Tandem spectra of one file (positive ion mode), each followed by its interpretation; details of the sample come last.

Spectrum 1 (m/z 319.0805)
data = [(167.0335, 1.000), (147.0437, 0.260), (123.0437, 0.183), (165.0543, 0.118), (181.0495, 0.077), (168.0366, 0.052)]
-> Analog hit: 3`,4,4`,5,7-Pentahydroxyflavan | Oc1cc(O)c2c(c1)OC(c1ccc(O)c(O)c1)CC2O | [M+H]+ | delta +27.9949 | +CO. That gives C16H14O7 ([M+H]+). Treat the relationship as a lead only. Observed at 9.7 min.
Fragment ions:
m/z 123.0437 C7H7O2+
m/z 147.0437 C9H7O2+
m/z 165.0543 C9H9O3+
m/z 167.0335 C8H7O4+
m/z 181.0495 C9H9O4+

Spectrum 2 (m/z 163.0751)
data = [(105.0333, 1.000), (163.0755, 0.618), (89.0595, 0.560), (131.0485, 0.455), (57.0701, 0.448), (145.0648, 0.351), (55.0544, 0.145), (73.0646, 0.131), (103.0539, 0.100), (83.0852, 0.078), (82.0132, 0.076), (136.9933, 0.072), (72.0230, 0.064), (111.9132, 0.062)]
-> The ion is C10H11O2+. Estimated probability 1.00. Observed at 9.7 min.
Fragment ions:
m/z 55.0544 C4H7+
m/z 103.0539 C8H7+
m/z 105.0333 C7H5O+
m/z 131.0485 C9H7O+
m/z 145.0648 C10H9O+
m/z 163.0755 precursor

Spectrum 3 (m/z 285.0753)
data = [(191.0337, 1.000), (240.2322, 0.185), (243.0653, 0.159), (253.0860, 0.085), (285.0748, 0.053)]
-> The ion is C16H13O5+. Estimated probability 0.96. Observed at 9.7 min.
Fragment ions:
m/z 191.0337 C10H7O4+
m/z 243.0653 C14H11O4+
m/z 285.0748 precursor
Possible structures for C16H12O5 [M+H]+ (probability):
26% O=c1c(Cc2ccc(O)cc2)coc2cc(O)cc(O)c12
9% O=C1CC(c2ccc(O)cc2)c2cc3c(cc2O1)OCO3
5% COC(=O)c1ccc2c(c1)C(=O)C(=Cc1ccc(C)o1)O2
60% not listed

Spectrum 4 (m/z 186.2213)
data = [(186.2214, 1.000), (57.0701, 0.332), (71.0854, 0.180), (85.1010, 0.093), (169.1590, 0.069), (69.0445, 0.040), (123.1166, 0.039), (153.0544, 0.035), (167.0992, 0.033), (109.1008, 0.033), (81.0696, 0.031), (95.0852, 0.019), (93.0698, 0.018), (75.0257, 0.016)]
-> The ion is C12H28N+. Likely class: Organonitrogen compounds. Estimated probability 1.00. Observed at 9.7 min.
Fragment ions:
m/z 57.0701 C4H9+
m/z 71.0854 C5H11+
m/z 85.1010 C6H13+
m/z 186.2214 precursor

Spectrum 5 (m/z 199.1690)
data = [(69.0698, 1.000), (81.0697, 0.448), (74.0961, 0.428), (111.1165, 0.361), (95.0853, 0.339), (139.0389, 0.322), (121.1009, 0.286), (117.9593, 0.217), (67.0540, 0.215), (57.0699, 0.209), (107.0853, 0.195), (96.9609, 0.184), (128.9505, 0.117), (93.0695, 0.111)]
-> C12H23O2+; most likely C12H22O2 as [M+H]+. No structure assigned. Estimated probability 0.90. Observed at 9.7 min.
Fragment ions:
m/z 57.0699 C4H9+
m/z 67.0540 C5H7+
m/z 69.0698 C5H9+
m/z 81.0697 C6H9+
m/z 93.0695 C7H9+
m/z 95.0853 C7H11+
m/z 107.0853 C8H11+
m/z 111.1165 C8H15+
m/z 121.1009 C9H13+

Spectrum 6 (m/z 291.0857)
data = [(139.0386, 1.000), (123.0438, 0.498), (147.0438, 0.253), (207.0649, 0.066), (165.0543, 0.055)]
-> C15H14O6, seen as [M+H]+. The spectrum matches epicatechin, c1c(C2Oc3cc(O)cc(O)c3CC2O)ccc(O)c1O (MSI level 2). The spectrum does not separate it from 3`,4,4`,5,7-Pentahydroxyflavan (Oc1cc(O)c2c(c1)OC(c1ccc(O)c(O)c1)CC2O). (Phenylpropanoids and polyketides / Flavonoids). Observed at 9.8 min.
Fragment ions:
m/z 123.0438 C7H7O2+
m/z 139.0386 C7H7O3+
m/z 147.0438 C9H7O2+
m/z 165.0543 C9H9O3+

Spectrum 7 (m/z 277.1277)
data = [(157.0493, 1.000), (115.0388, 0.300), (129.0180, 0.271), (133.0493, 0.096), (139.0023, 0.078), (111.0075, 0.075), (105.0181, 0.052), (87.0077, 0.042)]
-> Putatively Triethyl citrate (C12H20O7, [M+H]+): CCOC(=O)CC(O)(CC(=O)OCC)C(=O)OCC. Compound class: Carboxylic acids and derivatives. Observed at 9.8 min.
Fragment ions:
m/z 87.0077 C3H3O3+
m/z 105.0181 C3H5O4+
m/z 111.0075 C5H3O3+
m/z 115.0388 C5H7O3+
m/z 129.0180 C5H5O4+
m/z 133.0493 C5H9O4+
m/z 157.0493 C7H9O4+

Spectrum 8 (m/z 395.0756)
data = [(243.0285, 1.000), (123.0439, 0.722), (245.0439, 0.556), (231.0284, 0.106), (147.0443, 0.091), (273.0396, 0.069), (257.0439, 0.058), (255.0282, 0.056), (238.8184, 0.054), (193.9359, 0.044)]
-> The ion is C21H15O8+. Estimated probability 0.98. Observed at 9.9 min.
Fragment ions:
m/z 123.0439 C7H7O2+
m/z 147.0443 C9H7O2+
m/z 231.0284 C12H7O5+
m/z 243.0285 C13H7O5+
m/z 245.0439 C13H9O5+
m/z 257.0439 C14H9O5+
m/z 273.0396 C14H9O6+

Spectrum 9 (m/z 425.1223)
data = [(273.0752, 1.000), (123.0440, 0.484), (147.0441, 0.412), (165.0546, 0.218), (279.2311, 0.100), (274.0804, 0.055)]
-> The ion is C23H21O8+. Estimated probability 1.00. Observed at 9.9 min.
Fragment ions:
m/z 123.0440 C7H7O2+
m/z 147.0441 C9H7O2+
m/z 165.0546 C9H9O3+
m/z 273.0752 C15H13O5+

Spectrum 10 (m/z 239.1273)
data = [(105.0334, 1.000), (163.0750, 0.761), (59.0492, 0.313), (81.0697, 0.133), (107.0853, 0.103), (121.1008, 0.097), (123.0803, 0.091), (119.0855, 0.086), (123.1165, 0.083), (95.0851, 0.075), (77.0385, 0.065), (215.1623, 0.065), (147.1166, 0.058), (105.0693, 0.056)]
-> C13H19O4+; most likely C13H18O4 as [M+H]+. No structure assigned. Estimated probability 0.95. Observed at 9.9 min.
Fragment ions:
m/z 59.0492 C3H7O+
m/z 77.0385 C6H5+
m/z 81.0697 C6H9+
m/z 95.0851 C7H11+
m/z 105.0334 C7H5O+
m/z 105.0693 C8H9+
m/z 107.0853 C8H11+
m/z 119.0855 C9H11+
m/z 121.1008 C9H13+
m/z 123.0803 C8H11O+
m/z 123.1165 C9H15+
m/z 147.1166 C11H15+
m/z 163.0750 C10H11O2+
Possible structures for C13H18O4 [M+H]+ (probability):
14% 2-[2-(2-methoxyethoxy)ethoxy]-1-phenylethanone, COCCOCCOCC(=O)c1ccccc1
9% 1-(2-hydroxypropoxy)propan-2-yl benzoate, CC(O)COCC(C)OC(=O)c1ccccc1
77% not listed

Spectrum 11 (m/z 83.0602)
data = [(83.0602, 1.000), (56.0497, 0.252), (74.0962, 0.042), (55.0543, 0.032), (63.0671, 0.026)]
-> C4H7N2+; most likely C4H6N2 as [M+H]+. No structure assigned. Estimated probability 0.96. Observed at 9.9 min.
Fragment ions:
m/z 56.0497 C3H6N+
m/z 83.0602 precursor
Possible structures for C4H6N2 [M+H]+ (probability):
38% Fomepizole, Cc1cn[nH]c1
7% 4-methylimidazole, Cc1cnc[nH]1
55% not listed

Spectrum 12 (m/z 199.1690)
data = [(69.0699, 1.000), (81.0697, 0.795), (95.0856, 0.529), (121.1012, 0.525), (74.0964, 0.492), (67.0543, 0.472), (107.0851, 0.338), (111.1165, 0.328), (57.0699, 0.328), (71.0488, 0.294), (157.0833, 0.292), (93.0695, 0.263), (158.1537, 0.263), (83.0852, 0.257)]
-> C12H23O2+; most likely C12H22O2 as [M+H]+. No structure assigned. Estimated probability 0.92. Observed at 9.9 min.
Fragment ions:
m/z 57.0699 C4H9+
m/z 67.0543 C5H7+
m/z 69.0699 C5H9+
m/z 71.0488 C4H7O+
m/z 81.0697 C6H9+
m/z 83.0852 C6H11+
m/z 93.0695 C7H9+
m/z 95.0856 C7H11+
m/z 107.0851 C8H11+
m/z 111.1165 C8H15+
m/z 121.1012 C9H13+

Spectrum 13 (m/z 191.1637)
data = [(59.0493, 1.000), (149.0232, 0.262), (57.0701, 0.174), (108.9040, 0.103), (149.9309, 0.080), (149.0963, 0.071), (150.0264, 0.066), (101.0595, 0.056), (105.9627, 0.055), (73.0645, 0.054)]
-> C10H23O3+; most likely C10H22O3 as [M+H]+. No structure assigned. Likely class: Organooxygen compounds. Estimated probability 0.96. Observed at 10.0 min.
Fragment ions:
m/z 57.0701 C4H9+
m/z 59.0493 C3H7O+
m/z 73.0645 C4H9O+
m/z 101.0595 C5H9O2+
Possible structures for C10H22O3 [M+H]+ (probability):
17% 1-(1-butoxypropan-2-yloxy)propan-2-ol, CCCCOCC(C)OCC(C)O
3% 3-(3-butoxypropoxy)propan-1-ol, CCCCOCCCOCCCO (in silico)
80% not listed

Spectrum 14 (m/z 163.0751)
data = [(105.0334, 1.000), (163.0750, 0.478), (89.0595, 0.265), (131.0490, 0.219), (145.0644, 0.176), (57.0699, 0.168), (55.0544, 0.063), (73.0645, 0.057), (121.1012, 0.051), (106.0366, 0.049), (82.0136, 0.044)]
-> The ion is C10H11O2+. Estimated probability 1.00. Observed at 10.0 min.
Fragment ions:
m/z 55.0544 C4H7+
m/z 105.0334 C7H5O+
m/z 131.0490 C9H7O+
m/z 145.0644 C10H9O+
m/z 163.0750 precursor

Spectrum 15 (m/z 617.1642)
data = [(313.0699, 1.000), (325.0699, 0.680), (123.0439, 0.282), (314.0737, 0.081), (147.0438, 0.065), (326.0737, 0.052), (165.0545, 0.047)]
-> The ion is C33H29O12+. Estimated probability 0.95. Observed at 10.0 min.
Fragment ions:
m/z 123.0439 C7H7O2+
m/z 147.0438 C9H7O2+
m/z 165.0545 C9H9O3+
m/z 313.0699 C17H13O6+
m/z 325.0699 C18H13O6+

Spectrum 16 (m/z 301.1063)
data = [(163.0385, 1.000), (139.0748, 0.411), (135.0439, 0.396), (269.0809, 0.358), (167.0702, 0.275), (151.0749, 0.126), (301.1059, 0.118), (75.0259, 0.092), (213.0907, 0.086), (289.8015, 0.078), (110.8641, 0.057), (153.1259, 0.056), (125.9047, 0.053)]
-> C17H17O5+; most likely C17H16O5 as [M+H]+. No structure assigned. Likely class: Isoflavonoids. Estimated probability 0.96. Observed at 10.1 min.
Fragment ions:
m/z 135.0439 C8H7O2+
m/z 139.0748 C8H11O2+
m/z 151.0749 C9H11O2+
m/z 163.0385 C9H7O3+
m/z 167.0702 C9H11O3+
m/z 213.0907 C14H13O2+
m/z 269.0809 C16H13O4+
m/z 301.1059 precursor
Possible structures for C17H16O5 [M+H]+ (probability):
15% 3-(3,4-dimethoxyphenyl)-7-hydroxy-2,3-dihydrochromen-4-one, COc1ccc(C2COc3cc(O)ccc3C2=O)cc1OC
5% COc1ccc(C2COc3cc(O)ccc3C2=O)c(OC)c1
80% not listed

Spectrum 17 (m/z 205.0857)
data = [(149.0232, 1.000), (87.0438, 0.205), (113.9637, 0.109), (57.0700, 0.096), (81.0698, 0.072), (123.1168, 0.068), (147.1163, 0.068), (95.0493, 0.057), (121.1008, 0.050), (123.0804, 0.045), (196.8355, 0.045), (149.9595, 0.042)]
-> The ion is C12H13O3+. Estimated probability 1.00. Observed at 10.1 min.
Fragment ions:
m/z 57.0700 C4H9+
m/z 81.0698 C6H9+
m/z 87.0438 C4H7O2+
m/z 95.0493 C6H7O+
m/z 121.1008 C9H13+
m/z 123.0804 C8H11O+
m/z 149.0232 C8H5O3+

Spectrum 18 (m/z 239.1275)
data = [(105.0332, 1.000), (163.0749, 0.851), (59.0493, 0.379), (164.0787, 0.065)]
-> C13H19O4+; most likely C13H18O4 as [M+H]+. No structure assigned. Estimated probability 0.99. Observed at 10.1 min.
Fragment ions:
m/z 59.0493 C3H7O+
m/z 105.0332 C7H5O+
m/z 163.0749 C10H11O2+
Possible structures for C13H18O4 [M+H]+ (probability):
14% 2-[2-(2-methoxyethoxy)ethoxy]-1-phenylethanone, COCCOCCOCC(=O)c1ccccc1
9% 1-(2-hydroxypropoxy)propan-2-yl benzoate, CC(O)COCC(C)OC(=O)c1ccccc1
77% not listed

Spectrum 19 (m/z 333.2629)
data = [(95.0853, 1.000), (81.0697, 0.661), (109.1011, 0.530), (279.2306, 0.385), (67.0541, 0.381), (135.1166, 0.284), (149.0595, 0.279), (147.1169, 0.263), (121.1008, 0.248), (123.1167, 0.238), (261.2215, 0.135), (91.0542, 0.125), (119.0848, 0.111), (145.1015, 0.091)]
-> C18H37O5+; most likely C18H36O5 as [M+H]+. No structure assigned. Likely class: Fatty Acyls. Estimated probability 0.95. Observed at 10.1 min.
Fragment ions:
m/z 67.0541 C5H7+
m/z 81.0697 C6H9+
m/z 91.0542 C7H7+
m/z 95.0853 C7H11+
m/z 109.1011 C8H13+
m/z 119.0848 C9H11+
m/z 121.1008 C9H13+
m/z 123.1167 C9H15+
m/z 135.1166 C10H15+
m/z 145.1015 C11H13+
m/z 147.1169 C11H15+
m/z 261.2215 C18H29O+
m/z 279.2306 C18H31O2+
Possible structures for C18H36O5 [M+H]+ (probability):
5% CCCCCC(O)C(O)CC(O)CCCCCCCCC(=O)O (in silico)
4% 9,10,13-trihydroxystearic acid, CCCCCC(O)CCC(O)C(O)CCCCCCCC(=O)O
3% 9,12,13-trihydroxyoctadecanoic acid, CCCCCC(O)C(O)CCC(O)CCCCCCCC(=O)O (in silico)
88% not listed

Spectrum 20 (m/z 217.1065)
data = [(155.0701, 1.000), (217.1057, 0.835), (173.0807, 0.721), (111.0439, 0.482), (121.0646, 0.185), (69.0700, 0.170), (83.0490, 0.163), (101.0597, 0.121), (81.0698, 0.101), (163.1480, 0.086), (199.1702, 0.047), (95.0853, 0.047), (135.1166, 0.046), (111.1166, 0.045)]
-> The ion is C10H17O5+. Estimated probability 0.93. Observed at 10.1 min.
Fragment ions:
m/z 69.0700 C5H9+
m/z 81.0698 C6H9+
m/z 83.0490 C5H7O+
m/z 95.0853 C7H11+
m/z 101.0597 C5H9O2+
m/z 111.0439 C6H7O2+
m/z 111.1166 C8H15+
m/z 121.0646 C8H9O+
m/z 155.0701 C8H11O3+
m/z 173.0807 C8H13O4+
m/z 217.1057 precursor

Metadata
Organisms in the study include: Aspergillaceae sp., Meruliaceae sp.
Acquired on: Q Exactive Plus
Run details: extract: 50/50 methanol/water; material: unwetted wood shavings
Project: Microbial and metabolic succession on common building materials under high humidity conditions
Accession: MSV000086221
